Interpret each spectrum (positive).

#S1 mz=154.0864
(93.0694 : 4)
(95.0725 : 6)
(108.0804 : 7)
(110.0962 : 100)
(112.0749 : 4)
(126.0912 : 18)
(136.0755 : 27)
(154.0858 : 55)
Ion formula C8H12NO2+; adduct and structure open. Observed at 1.2 min.
Annotated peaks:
154.0858: C8H12NO2+ (precursor)
136.0755: C8H10NO+ loss of H2O
126.0912: C7H12NO+ loss of CO
112.0749: C6H10NO+ loss of C2H2O
110.0962: C7H12N+ loss of CO2
108.0804: C7H10N+ loss of CH2O2
93.0694: C7H9+ loss of CH3NO2

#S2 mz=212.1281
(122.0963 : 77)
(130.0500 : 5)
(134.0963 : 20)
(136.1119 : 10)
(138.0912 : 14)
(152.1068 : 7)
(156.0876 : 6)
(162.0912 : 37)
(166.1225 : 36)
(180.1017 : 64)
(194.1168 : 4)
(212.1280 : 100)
Likely formula C11H17NO3 ([M+H]+, ion C11H18NO3+). Observed at 1.2 min.
Annotated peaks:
212.1280: C11H18NO3+ (precursor)
194.1168: C11H16NO2+ loss of H2O
180.1017: C10H14NO2+ loss of CH4O
166.1225: C10H16NO+ loss of CH2O2
162.0912: C10H12NO+ loss of CH6O2
152.1068: C9H14NO+ loss of C2H4O2
138.0912: C8H12NO+ loss of C3H6O2
136.1119: C9H14N+ loss of C2H4O3
134.0963: C9H12N+ loss of C2H6O3
130.0500: C5H8NO3+ loss of C6H10
122.0963: C8H12N+ loss of C3H6O3

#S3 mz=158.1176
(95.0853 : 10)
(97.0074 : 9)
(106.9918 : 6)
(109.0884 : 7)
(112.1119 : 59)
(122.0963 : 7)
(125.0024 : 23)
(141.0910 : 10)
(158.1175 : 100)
Likely formula C8H15NO2 ([M+H]+, ion C8H16NO2+). Class: Carboxylic acids and derivatives. Observed at 1.2 min.
Annotated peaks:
158.1175: C8H16NO2+ (precursor)
141.0910: C8H13O2+ loss of NH3
122.0963: C8H12N+ loss of 2 H2O
112.1119: C7H14N+ loss of CH2O2
95.0853: C7H11+ loss of CH5NO2

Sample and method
Source given for the study: environmental samples
Acquired on: Q Exactive
Preparation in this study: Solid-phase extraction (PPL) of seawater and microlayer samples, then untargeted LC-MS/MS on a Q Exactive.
Material: filter
Setting: seaspray mesocosm
Extract: solid-phase extraction (PPL)
Data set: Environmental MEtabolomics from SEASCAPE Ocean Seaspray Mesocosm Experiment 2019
